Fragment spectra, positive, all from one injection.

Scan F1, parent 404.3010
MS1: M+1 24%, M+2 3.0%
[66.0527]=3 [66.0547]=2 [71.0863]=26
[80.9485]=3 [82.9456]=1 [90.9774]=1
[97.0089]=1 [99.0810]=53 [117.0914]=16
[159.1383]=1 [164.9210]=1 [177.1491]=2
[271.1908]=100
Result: Ion formula C21H42NO6+; adduct and structure open. Retention time: 250 s. CE 27.5.
Peak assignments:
- 271.1908: C15H27O4+
- 117.0914: C6H13O2+
- 99.0810: C6H11O+
- 71.0863: C5H11+

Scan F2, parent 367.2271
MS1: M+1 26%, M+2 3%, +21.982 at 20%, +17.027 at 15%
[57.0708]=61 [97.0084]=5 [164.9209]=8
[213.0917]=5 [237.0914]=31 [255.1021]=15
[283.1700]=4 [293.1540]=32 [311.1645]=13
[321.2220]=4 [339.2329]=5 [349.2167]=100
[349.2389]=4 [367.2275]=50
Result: Ion formula C24H31O3+; adduct and structure open. Retention time: 258 s. CE 27.5.
Peak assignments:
- 367.2275: C24H31O3+ precursor
- 349.2167: C24H29O2+ loss of H2O
- 339.2329: C23H31O2+ loss of CO
- 321.2220: C23H29O+ loss of CH2O2
- 311.1645: C20H23O3+ loss of C4H8
- 293.1540: C20H21O2+ loss of C4H10O
- 283.1700: C19H23O2+ loss of C5H8O
- 255.1021: C16H15O3+
- 237.0914: C16H13O2+
- 213.0917: C14H13O2+
- 57.0708: C4H9+

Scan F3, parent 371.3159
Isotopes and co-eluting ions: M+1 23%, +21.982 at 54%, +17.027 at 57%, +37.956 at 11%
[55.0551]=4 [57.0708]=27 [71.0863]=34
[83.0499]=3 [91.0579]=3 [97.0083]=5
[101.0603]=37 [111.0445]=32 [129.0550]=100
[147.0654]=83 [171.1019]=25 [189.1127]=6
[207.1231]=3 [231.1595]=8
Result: C22H42O4, [M+H]+: Di(2-ethylhexyl) adipate or an isomer (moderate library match). CCCCC(CC)COC(=O)CCCCC(=O)OCC(CC)CCCC. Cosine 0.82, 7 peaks. Retention time: 296 s. CE 27.5.
Peak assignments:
- 147.0654: C6H11O4+
- 129.0550: C6H9O3+
- 111.0445: C6H7O2+
- 101.0603: C5H9O2+
- 71.0863: C5H11+
- 57.0708: C4H9+
- 55.0551: C4H7+

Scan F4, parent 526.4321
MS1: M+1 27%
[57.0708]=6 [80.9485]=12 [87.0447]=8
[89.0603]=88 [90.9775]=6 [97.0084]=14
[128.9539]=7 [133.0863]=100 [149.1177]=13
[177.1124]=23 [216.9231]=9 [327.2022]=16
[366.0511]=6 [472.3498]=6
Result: C27H60NO8+; most likely C27H56O8 as [M+NH4]+. No structure assigned. Retention time: 253 s. CE 27.5.
Peak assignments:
- 327.2022: C14H31O8+
- 149.1177: C7H17O3+
- 87.0447: C4H7O2+
- 57.0708: C4H9+
Structure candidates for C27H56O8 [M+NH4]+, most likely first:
- CCCCCCCCCCCCCOCCOCCOCCOCCOCCOCCOCCO, p=0.27
- CC(C)CCCCCCCCCCOCCOCCOCCOCCOCCOCCOCCO, p=0.07
- CCCCCCCCCCCC(C)OCCOCCOCCOCCOCCOCCOCCO (in silico), p=0.04
- something else, p=0.62

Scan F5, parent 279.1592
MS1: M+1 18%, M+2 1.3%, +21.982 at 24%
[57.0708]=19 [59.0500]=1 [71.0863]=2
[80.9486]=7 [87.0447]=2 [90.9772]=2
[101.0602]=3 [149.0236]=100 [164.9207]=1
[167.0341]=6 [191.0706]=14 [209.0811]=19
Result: C16H23O4+; most likely C16H22O4 as [M+H]+. No structure assigned. Retention time: 280 s. CE 27.5.
Peak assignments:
- 209.0811: C11H13O4+ loss of C5H10
- 191.0706: C11H11O3+ loss of C5H12O
- 167.0341: C8H7O4+
- 149.0236: C8H5O3+
- 57.0708: C4H9+
Structure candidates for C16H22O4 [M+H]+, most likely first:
- 2-O-pentan-2-yl 1-O-propyl benzene-1,2-dicarboxylate, CCCOC(=O)c1ccccc1C(=O)OC(C)CCC, p=0.06
- Dibutyl phthalate, CCCCOC(=O)c1ccccc1C(=O)OCCCC, p=0.04
- Diisobutyl phthalate, CC(C)COC(=O)c1ccccc1C(=O)OCC(C)C, p=0.03
- something else, p=0.87

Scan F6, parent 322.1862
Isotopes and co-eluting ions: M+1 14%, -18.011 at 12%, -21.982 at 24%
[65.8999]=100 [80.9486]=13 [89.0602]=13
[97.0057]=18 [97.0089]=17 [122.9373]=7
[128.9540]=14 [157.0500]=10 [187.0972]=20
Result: Not annotated. Retention time: 276 s. CE 27.5.

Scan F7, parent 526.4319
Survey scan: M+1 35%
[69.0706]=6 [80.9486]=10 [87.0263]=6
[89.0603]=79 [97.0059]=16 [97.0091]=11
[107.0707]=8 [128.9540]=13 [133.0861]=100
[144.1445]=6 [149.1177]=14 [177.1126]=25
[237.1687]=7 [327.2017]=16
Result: C27H60NO8+; most likely C27H56O8 as [M+NH4]+. No structure assigned. Likely class: Organooxygen compounds. Retention time: 297 s. CE 27.5.
Peak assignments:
- 327.2017: C14H31O8+
- 149.1177: C7H17O3+
- 107.0707: C4H11O3+
- 69.0706: C5H9+
Structure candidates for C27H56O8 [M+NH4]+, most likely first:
- CCCCCCCCCCCCCOCCOCCOCCOCCOCCOCCOCCO, p=0.27
- CC(C)CCCCCCCCCCOCCOCCOCCOCCOCCOCCOCCO, p=0.07
- CCCCCCCCCCCC(C)OCCOCCOCCOCCOCCOCCOCCO (in silico), p=0.04
- something else, p=0.62

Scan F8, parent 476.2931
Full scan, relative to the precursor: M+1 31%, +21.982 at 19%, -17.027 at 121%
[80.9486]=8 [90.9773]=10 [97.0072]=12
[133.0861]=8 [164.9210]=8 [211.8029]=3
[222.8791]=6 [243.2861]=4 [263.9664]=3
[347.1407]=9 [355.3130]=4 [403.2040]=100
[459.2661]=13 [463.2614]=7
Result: Unknown. Retention time: 270 s. CE 27.5.

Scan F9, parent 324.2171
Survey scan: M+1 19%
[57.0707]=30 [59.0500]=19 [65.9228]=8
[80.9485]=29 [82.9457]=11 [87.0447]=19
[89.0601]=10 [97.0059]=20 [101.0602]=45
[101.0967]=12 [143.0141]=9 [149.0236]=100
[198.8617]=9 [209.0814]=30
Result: Tentative composition C18H30NO4+. Likely class: Benzene and substituted derivatives. Retention time: 291 s. CE 27.5.
Peak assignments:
- 209.0814: C11H13O4+
- 149.0236: C8H5O3+
- 101.0967: C6H13O+
- 101.0602: C5H9O2+
- 87.0447: C4H7O2+
- 59.0500: C3H7O+
- 57.0707: C4H9+

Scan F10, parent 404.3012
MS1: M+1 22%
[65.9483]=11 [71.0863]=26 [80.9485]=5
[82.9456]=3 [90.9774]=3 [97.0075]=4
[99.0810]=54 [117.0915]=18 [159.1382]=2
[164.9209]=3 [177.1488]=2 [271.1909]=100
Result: Ion formula C21H42NO6+; adduct and structure open. Retention time: 261 s. CE 27.5.
Peak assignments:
- 271.1909: C15H27O4+
- 117.0915: C6H13O2+
- 99.0810: C6H11O+
- 71.0863: C5H11+

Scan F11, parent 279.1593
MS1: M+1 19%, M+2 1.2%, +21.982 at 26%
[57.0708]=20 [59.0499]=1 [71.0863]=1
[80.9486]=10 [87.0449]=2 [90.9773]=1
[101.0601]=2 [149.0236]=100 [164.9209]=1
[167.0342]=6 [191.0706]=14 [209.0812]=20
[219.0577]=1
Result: C16H23O4+; most likely C16H22O4 as [M+H]+. No structure assigned. Likely class: Benzene and substituted derivatives. Retention time: 269 s. CE 27.5.
Peak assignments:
- 209.0812: C11H13O4+ loss of C5H10
- 191.0706: C11H11O3+ loss of C5H12O
- 167.0342: C8H7O4+
- 149.0236: C8H5O3+
- 57.0708: C4H9+
Structure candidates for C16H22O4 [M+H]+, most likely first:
- 2-O-pentan-2-yl 1-O-propyl benzene-1,2-dicarboxylate, CCCOC(=O)c1ccccc1C(=O)OC(C)CCC, p=0.06
- Dibutyl phthalate, CCCCOC(=O)c1ccccc1C(=O)OCCCC, p=0.04
- Diisobutyl phthalate, CC(C)COC(=O)c1ccccc1C(=O)OCC(C)C, p=0.03
- something else, p=0.87

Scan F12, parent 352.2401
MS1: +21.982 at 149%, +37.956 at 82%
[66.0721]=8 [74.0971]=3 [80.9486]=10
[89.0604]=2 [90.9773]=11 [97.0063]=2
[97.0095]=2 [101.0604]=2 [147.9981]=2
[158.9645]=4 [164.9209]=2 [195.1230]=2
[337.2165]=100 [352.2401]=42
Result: Not annotated. Retention time: 284 s. CE 27.5.

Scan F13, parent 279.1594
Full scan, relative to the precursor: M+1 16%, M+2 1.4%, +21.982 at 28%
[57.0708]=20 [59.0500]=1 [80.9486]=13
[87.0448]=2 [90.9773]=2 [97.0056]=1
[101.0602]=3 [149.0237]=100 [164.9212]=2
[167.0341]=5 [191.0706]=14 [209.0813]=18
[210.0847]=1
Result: C16H23O4+; most likely C16H22O4 as [M+H]+. No structure assigned. Likely class: Benzene and substituted derivatives. Retention time: 258 s. CE 27.5.
Peak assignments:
- 209.0813: C11H13O4+ loss of C5H10
- 191.0706: C11H11O3+ loss of C5H12O
- 167.0341: C8H7O4+
- 149.0237: C8H5O3+
- 57.0708: C4H9+
Structure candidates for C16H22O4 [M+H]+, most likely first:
- 2-O-pentan-2-yl 1-O-propyl benzene-1,2-dicarboxylate, CCCOC(=O)c1ccccc1C(=O)OC(C)CCC, p=0.06
- Dibutyl phthalate, CCCCOC(=O)c1ccccc1C(=O)OCCCC, p=0.04
- Diisobutyl phthalate, CC(C)COC(=O)c1ccccc1C(=O)OCC(C)C, p=0.03
- something else, p=0.87

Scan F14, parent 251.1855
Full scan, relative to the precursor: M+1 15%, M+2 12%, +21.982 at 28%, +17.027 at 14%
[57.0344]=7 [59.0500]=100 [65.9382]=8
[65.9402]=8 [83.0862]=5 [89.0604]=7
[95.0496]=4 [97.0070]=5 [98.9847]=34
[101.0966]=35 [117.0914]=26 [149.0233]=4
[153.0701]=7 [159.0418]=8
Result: C12H27O5+; most likely C12H26O5 as [M+H]+. No structure assigned. Likely class: Organooxygen compounds. Retention time: 288 s. CE 27.5.
Peak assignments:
- 117.0914: C6H13O2+
- 101.0966: C6H13O+
- 95.0496: C6H7O+
- 89.0604: C4H9O2+
- 83.0862: C6H11+
- 59.0500: C3H7O+
- 57.0344: C3H5O+
Structure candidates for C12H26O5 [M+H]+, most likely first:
- Tetrapropylene glycol, CC(O)COC(C)COC(C)COC(C)CO, p=0.31
- 1-[2-[2-(2-hydroxypropoxy)propoxy]propoxy]propan-2-ol, CC(O)COCC(C)OCC(C)OCC(C)O, p=0.06
- 3-[3-[3-(3-hydroxypropoxy)propoxy]propoxy]propan-1-ol, OCCCOCCCOCCCOCCCO, p=0.05
- CC(O)COC(C)COCC(C)OCC(C)O, p=0.03
- something else, p=0.55

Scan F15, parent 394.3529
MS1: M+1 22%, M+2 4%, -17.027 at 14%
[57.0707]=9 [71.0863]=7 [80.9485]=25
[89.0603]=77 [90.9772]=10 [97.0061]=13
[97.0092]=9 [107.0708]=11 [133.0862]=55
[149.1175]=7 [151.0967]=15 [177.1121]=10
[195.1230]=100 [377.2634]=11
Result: C21H48NO5+; most likely C21H44O5 as [M+NH4]+. No structure assigned. Likely class: Organooxygen compounds. Retention time: 288 s. CE 27.5.
Peak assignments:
- 195.1230: C8H19O5+
- 151.0967: C6H15O4+
- 149.1175: C7H17O3+
- 107.0708: C4H11O3+
- 71.0863: C5H11+
- 57.0707: C4H9+
Structure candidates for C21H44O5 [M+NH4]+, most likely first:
- 2-[2-[2-(2-tridecoxyethoxy)ethoxy]ethoxy]ethanol, CCCCCCCCCCCCCOCCOCCOCCOCCO, p=0.13
- 2-[2-[2-(2-tridecan-7-yloxyethoxy)ethoxy]ethoxy]ethanol, CCCCCCC(CCCCCC)OCCOCCOCCOCCO, p=0.06
- CCCCCCCCCCCC(C)OCCOCCOCCOCCO (in silico), p=0.04
- something else, p=0.77

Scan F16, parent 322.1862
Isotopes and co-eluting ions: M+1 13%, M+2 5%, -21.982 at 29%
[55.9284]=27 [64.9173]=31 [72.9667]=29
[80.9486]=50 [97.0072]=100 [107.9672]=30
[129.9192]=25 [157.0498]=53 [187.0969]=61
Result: No confident match or formula. Retention time: 299 s. CE 27.5.

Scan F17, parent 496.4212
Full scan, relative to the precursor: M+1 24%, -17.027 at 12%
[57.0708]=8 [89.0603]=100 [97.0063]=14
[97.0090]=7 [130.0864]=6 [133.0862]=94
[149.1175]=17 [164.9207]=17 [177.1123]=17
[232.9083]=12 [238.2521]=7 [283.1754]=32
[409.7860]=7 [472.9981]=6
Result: C26H58NO7+; most likely C26H54O7 as [M+NH4]+. No structure assigned. Retention time: 278 s. CE 27.5.
Peak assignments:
- 283.1754: C12H27O7+
- 149.1175: C7H17O3+
- 57.0708: C4H9+
Structure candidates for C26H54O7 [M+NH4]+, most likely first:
- 3,6,9,12,15,18-Hexaoxadotriacontan-1-ol, CCCCCCCCCCCCCCOCCOCCOCCOCCOCCOCCO, p=0.30
- CCCCCCCCCCCCC(C)OCCOCCOCCOCCOCCOCCO (in silico), p=0.05
- something else, p=0.65

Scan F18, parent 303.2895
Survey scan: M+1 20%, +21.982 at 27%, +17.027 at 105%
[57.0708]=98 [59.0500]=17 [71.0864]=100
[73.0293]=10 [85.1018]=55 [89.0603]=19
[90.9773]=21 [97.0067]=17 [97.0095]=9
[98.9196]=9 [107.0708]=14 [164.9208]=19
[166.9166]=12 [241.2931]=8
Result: C18H39O3+; most likely C18H38O3 as [M+H]+. No structure assigned. Likely class: Organooxygen compounds. Retention time: 273 s. CE 27.5.
Peak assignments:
- 107.0708: C4H11O3+
- 85.1018: C6H13+
- 73.0293: C3H5O2+
- 71.0864: C5H11+
- 59.0500: C3H7O+
- 57.0708: C4H9+
Structure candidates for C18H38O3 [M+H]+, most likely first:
- 2-(2-tetradecoxyethoxy)ethanol, CCCCCCCCCCCCCCOCCOCCO, p=0.07
- 2-(2-dodecoxypropoxy)propan-1-ol, CCCCCCCCCCCCOC(C)COC(C)CO, p=0.04
- something else, p=0.89

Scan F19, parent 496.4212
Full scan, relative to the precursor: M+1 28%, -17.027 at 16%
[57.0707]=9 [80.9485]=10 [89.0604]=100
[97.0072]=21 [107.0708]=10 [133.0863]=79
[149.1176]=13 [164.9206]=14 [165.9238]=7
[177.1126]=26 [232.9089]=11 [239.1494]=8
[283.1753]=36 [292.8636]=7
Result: C26H58NO7+; most likely C26H54O7 as [M+NH4]+. No structure assigned. Retention time: 300 s. CE 27.5.
Peak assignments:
- 283.1753: C12H27O7+
- 239.1494: C10H23O6+
- 149.1176: C7H17O3+
- 107.0708: C4H11O3+
- 57.0707: C4H9+
Structure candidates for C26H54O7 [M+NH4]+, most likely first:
- 3,6,9,12,15,18-Hexaoxadotriacontan-1-ol, CCCCCCCCCCCCCCOCCOCCOCCOCCOCCOCCO, p=0.30
- CCCCCCCCCCCCC(C)OCCOCCOCCOCCOCCOCCO (in silico), p=0.05
- something else, p=0.65

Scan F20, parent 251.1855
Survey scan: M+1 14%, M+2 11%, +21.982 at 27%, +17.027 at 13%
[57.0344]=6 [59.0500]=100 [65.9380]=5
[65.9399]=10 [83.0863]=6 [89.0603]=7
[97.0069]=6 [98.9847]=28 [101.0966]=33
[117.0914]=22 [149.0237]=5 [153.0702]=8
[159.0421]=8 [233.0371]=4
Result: C12H27O5+; most likely C12H26O5 as [M+H]+. No structure assigned. Likely class: Organooxygen compounds. Retention time: 277 s. CE 27.5.
Peak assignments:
- 117.0914: C6H13O2+
- 101.0966: C6H13O+
- 89.0603: C4H9O2+
- 83.0863: C6H11+
- 59.0500: C3H7O+
- 57.0344: C3H5O+
Structure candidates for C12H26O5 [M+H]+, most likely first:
- Tetrapropylene glycol, CC(O)COC(C)COC(C)COC(C)CO, p=0.31
- 1-[2-[2-(2-hydroxypropoxy)propoxy]propoxy]propan-2-ol, CC(O)COCC(C)OCC(C)OCC(C)O, p=0.06
- 3-[3-[3-(3-hydroxypropoxy)propoxy]propoxy]propan-1-ol, OCCCOCCCOCCCOCCCO, p=0.05
- CC(O)COC(C)COCC(C)OCC(C)O, p=0.03
- something else, p=0.55

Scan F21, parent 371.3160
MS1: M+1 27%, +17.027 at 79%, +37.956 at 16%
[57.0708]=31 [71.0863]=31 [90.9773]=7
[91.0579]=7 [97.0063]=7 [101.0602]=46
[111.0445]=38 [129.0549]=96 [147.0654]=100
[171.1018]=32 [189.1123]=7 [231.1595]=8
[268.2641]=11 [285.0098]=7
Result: Formula C22H42O4, ion [M+H]+. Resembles Di(2-ethylhexyl) adipate (CCCCC(CC)COC(=O)CCCCC(=O)OCC(CC)CCCC) but not peak for peak; possibly an isomer. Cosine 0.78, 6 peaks. Retention time: 284 s. CE 27.5.
Peak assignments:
- 147.0654: C6H11O4+
- 129.0549: C6H9O3+
- 111.0445: C6H7O2+
- 101.0602: C5H9O2+
- 71.0863: C5H11+
- 57.0708: C4H9+

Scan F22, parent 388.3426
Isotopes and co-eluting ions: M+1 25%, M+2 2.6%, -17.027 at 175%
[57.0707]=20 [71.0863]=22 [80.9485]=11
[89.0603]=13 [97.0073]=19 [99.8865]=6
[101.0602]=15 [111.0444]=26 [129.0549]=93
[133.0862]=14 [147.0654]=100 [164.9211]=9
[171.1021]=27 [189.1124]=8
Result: C22H42O4, seen as [M+NH4]+; assigned to Di(2-ethylhexyl) adipate, CCCCC(CC)COC(=O)CCCCC(=O)OCC(CC)CCCC. Retention time: 296 s. CE 27.5.
Peak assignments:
- 189.1124: C9H17O4+
- 171.1021: C9H15O3+
- 147.0654: C6H11O4+
- 129.0549: C6H9O3+
- 111.0444: C6H7O2+
- 101.0602: C5H9O2+
- 71.0863: C5H11+
- 57.0707: C4H9+ (piece *CCCC)
Structure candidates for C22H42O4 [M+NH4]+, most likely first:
- Di(2-ethylhexyl) adipate, CCCCC(CC)COC(=O)CCCCC(=O)OCC(CC)CCCC, p=0.90
- something else, p=0.10

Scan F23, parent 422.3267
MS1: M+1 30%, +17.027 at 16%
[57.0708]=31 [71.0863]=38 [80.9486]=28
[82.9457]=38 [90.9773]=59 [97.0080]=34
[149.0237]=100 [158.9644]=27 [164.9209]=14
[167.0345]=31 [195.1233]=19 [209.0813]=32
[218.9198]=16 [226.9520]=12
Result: Ion formula C25H44NO4+; adduct and structure open. Likely class: Benzene and substituted derivatives. Retention time: 299 s. CE 27.5.
Peak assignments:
- 209.0813: C11H13O4+
- 167.0345: C8H7O4+
- 149.0237: C8H5O3+
- 71.0863: C5H11+
- 57.0708: C4H9+
Structure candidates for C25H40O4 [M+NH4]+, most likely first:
- 3-O-nonyl 1-O-octyl benzene-1,3-dicarboxylate, CCCCCCCCCOC(=O)c1cccc(C(=O)OCCCCCCCC)c1, p=0.04
- 1-O-propyl 3-O-tetradecyl benzene-1,3-dicarboxylate, CCCCCCCCCCCCCCOC(=O)c1cccc(C(=O)OCCC)c1, p=0.04
- 1-O-propyl 4-O-tetradecyl benzene-1,4-dicarboxylate, CCCCCCCCCCCCCCOC(=O)c1ccc(C(=O)OCCC)cc1, p=0.04
- something else, p=0.88

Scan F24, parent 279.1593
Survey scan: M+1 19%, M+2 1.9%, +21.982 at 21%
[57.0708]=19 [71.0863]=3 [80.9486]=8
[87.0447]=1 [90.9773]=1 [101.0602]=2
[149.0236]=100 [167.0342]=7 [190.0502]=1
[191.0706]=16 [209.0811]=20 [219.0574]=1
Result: C16H23O4+; most likely C16H22O4 as [M+H]+. No structure assigned. Likely class: Benzene and substituted derivatives. Retention time: 290 s. CE 27.5.
Peak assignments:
- 209.0811: C11H13O4+ loss of C5H10
- 191.0706: C11H11O3+ loss of C5H12O
- 167.0342: C8H7O4+
- 149.0236: C8H5O3+
- 57.0708: C4H9+
Structure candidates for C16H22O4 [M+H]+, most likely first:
- 2-O-pentan-2-yl 1-O-propyl benzene-1,2-dicarboxylate, CCCOC(=O)c1ccccc1C(=O)OC(C)CCC, p=0.06
- Dibutyl phthalate, CCCCOC(=O)c1ccccc1C(=O)OCCCC, p=0.04
- Diisobutyl phthalate, CC(C)COC(=O)c1ccccc1C(=O)OCC(C)C, p=0.03
- something else, p=0.87

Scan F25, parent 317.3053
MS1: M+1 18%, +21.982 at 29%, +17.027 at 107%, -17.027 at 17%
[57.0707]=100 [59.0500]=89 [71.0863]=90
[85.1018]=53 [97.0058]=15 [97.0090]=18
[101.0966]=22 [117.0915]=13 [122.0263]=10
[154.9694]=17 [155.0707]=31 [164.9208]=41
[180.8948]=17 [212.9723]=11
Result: C19H41O3+; most likely C19H40O3 as [M+H]+. No structure assigned. Likely class: Organooxygen compounds. Retention time: 298 s. CE 27.5.
Peak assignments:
- 117.0915: C6H13O2+
- 101.0966: C6H13O+
- 85.1018: C6H13+
- 71.0863: C5H11+
- 59.0500: C3H7O+
- 57.0707: C4H9+

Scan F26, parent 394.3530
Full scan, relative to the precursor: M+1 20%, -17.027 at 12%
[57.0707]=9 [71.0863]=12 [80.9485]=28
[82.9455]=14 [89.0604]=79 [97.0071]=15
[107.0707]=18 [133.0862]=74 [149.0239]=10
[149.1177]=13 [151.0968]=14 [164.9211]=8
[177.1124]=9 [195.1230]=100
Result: C21H48NO5+; most likely C21H44O5 as [M+NH4]+. No structure assigned. Retention time: 299 s. CE 27.5.
Peak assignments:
- 195.1230: C8H19O5+
- 151.0968: C6H15O4+
- 149.1177: C7H17O3+
- 107.0707: C4H11O3+
- 71.0863: C5H11+
- 57.0707: C4H9+
Structure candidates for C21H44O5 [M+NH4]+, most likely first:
- 2-[2-[2-(2-tridecoxyethoxy)ethoxy]ethoxy]ethanol, CCCCCCCCCCCCCOCCOCCOCCOCCO, p=0.30
- 2-[2-[2-[2-(11-methyldodecoxy)ethoxy]ethoxy]ethoxy]ethanol, CC(C)CCCCCCCCCCOCCOCCOCCOCCO, p=0.05
- something else, p=0.65

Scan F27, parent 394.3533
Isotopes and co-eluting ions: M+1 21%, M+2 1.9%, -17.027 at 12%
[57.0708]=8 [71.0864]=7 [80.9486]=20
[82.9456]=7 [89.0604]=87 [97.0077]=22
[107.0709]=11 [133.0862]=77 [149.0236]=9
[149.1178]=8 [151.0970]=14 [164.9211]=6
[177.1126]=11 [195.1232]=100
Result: C21H48NO5+; most likely C21H44O5 as [M+NH4]+. No structure assigned. Likely class: Organooxygen compounds. Retention time: 256 s. CE 27.5.
Peak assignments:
- 195.1232: C8H19O5+
- 151.0970: C6H15O4+
- 149.1178: C7H17O3+
- 107.0709: C4H11O3+
- 71.0864: C5H11+
- 57.0708: C4H9+
Structure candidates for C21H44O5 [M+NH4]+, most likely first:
- 2-[2-[2-(2-tridecoxyethoxy)ethoxy]ethoxy]ethanol, CCCCCCCCCCCCCOCCOCCOCCOCCO, p=0.13
- 2-[2-[2-(2-tridecan-7-yloxyethoxy)ethoxy]ethoxy]ethanol, CCCCCCC(CCCCCC)OCCOCCOCCOCCO, p=0.06
- CCCCCCCCCCCC(C)OCCOCCOCCOCCO (in silico), p=0.04
- something else, p=0.77

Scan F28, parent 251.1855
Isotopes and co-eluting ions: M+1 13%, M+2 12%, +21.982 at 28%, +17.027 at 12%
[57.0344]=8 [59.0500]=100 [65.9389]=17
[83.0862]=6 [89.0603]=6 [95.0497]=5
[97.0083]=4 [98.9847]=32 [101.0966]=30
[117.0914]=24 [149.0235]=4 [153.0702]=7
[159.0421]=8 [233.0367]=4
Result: C12H27O5+; most likely C12H26O5 as [M+H]+. No structure assigned. Retention time: 266 s. CE 27.5.
Peak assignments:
- 117.0914: C6H13O2+
- 101.0966: C6H13O+
- 95.0497: C6H7O+
- 89.0603: C4H9O2+
- 83.0862: C6H11+
- 59.0500: C3H7O+
- 57.0344: C3H5O+
Structure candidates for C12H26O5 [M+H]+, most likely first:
- Tetrapropylene glycol, CC(O)COC(C)COC(C)COC(C)CO, p=0.31
- 1-[2-[2-(2-hydroxypropoxy)propoxy]propoxy]propan-2-ol, CC(O)COCC(C)OCC(C)OCC(C)O, p=0.06
- 3-[3-[3-(3-hydroxypropoxy)propoxy]propoxy]propan-1-ol, OCCCOCCCOCCCOCCCO, p=0.05
- CC(O)COC(C)COCC(C)OCC(C)O, p=0.03
- something else, p=0.55

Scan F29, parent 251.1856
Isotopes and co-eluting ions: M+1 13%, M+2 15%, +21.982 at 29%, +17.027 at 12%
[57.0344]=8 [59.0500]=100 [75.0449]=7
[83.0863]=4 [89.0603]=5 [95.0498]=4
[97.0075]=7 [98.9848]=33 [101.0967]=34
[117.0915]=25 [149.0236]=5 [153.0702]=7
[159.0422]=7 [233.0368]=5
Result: C12H27O5+; most likely C12H26O5 as [M+H]+. No structure assigned. Likely class: Organooxygen compounds. Retention time: 256 s. CE 27.5.
Peak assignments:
- 117.0915: C6H13O2+
- 101.0967: C6H13O+
- 95.0498: C6H7O+
- 89.0603: C4H9O2+
- 83.0863: C6H11+
- 75.0449: C3H7O2+
- 59.0500: C3H7O+
- 57.0344: C3H5O+
Structure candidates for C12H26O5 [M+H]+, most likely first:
- Tetrapropylene glycol, CC(O)COC(C)COC(C)COC(C)CO, p=0.31
- 1-[2-[2-(2-hydroxypropoxy)propoxy]propoxy]propan-2-ol, CC(O)COCC(C)OCC(C)OCC(C)O, p=0.06
- 3-[3-[3-(3-hydroxypropoxy)propoxy]propoxy]propan-1-ol, OCCCOCCCOCCCOCCCO, p=0.05
- CC(O)COC(C)COCC(C)OCC(C)O, p=0.03
- something else, p=0.55

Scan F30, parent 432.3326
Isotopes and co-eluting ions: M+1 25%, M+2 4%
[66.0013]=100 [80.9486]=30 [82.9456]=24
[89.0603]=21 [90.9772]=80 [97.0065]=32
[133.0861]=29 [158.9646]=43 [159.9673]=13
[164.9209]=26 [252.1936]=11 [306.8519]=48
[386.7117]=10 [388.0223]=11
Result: Unknown. Retention time: 284 s. CE 27.5.

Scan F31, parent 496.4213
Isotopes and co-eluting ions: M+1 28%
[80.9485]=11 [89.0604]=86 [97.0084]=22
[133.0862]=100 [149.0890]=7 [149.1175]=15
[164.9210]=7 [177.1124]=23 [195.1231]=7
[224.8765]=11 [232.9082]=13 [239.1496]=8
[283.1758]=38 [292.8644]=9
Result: C26H58NO7+; most likely C26H54O7 as [M+NH4]+. No structure assigned. Retention time: 267 s. CE 27.5.
Peak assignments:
- 283.1758: C12H27O7+
- 239.1496: C10H23O6+
- 195.1231: C8H19O5+
- 149.1175: C7H17O3+
Structure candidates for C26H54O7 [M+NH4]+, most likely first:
- 3,6,9,12,15,18-Hexaoxadotriacontan-1-ol, CCCCCCCCCCCCCCOCCOCCOCCOCCOCCOCCO, p=0.30
- CCCCCCCCCCCCC(C)OCCOCCOCCOCCOCCOCCO (in silico), p=0.05
- something else, p=0.65

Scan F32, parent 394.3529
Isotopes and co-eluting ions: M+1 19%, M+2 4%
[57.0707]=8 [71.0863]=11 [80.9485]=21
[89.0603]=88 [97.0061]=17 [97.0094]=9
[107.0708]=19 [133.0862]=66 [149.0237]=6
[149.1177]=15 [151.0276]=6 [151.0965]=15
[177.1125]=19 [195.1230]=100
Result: C21H48NO5+; most likely C21H44O5 as [M+NH4]+. No structure assigned. Retention time: 277 s. CE 27.5.
Peak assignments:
- 195.1230: C8H19O5+
- 151.0965: C6H15O4+
- 149.1177: C7H17O3+
- 107.0708: C4H11O3+
- 71.0863: C5H11+
- 57.0707: C4H9+
Structure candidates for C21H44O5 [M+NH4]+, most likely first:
- 2-[2-[2-(2-tridecoxyethoxy)ethoxy]ethoxy]ethanol, CCCCCCCCCCCCCOCCOCCOCCOCCO, p=0.30
- 2-[2-[2-[2-(11-methyldodecoxy)ethoxy]ethoxy]ethoxy]ethanol, CC(C)CCCCCCCCCCOCCOCCOCCOCCO, p=0.05
- something else, p=0.65

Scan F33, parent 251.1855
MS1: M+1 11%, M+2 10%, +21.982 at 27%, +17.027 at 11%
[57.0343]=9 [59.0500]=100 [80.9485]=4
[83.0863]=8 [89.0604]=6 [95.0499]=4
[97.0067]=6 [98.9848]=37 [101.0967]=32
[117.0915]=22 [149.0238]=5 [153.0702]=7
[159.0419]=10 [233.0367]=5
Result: C12H27O5+; most likely C12H26O5 as [M+H]+. No structure assigned. Likely class: Organooxygen compounds. Retention time: 298 s. CE 27.5.
Peak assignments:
- 117.0915: C6H13O2+
- 101.0967: C6H13O+
- 95.0499: C6H7O+
- 89.0604: C4H9O2+
- 83.0863: C6H11+
- 59.0500: C3H7O+
- 57.0343: C3H5O+
Structure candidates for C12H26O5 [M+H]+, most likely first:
- Tetrapropylene glycol, CC(O)COC(C)COC(C)COC(C)CO, p=0.31
- 1-[2-[2-(2-hydroxypropoxy)propoxy]propoxy]propan-2-ol, CC(O)COCC(C)OCC(C)OCC(C)O, p=0.06
- 3-[3-[3-(3-hydroxypropoxy)propoxy]propoxy]propan-1-ol, OCCCOCCCOCCCOCCCO, p=0.05
- CC(O)COC(C)COCC(C)OCC(C)O, p=0.03
- something else, p=0.55

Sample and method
Sample origin: Homo sapiens
Instrument: Thermo Q Exactive Orbitrap
Extract: hexane phase
Treatment: adipogenic differentiation cocktail
Strain: TERT-hWA
Time: day 12
Method: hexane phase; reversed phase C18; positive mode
Material: Adipocyte spheroids
Title: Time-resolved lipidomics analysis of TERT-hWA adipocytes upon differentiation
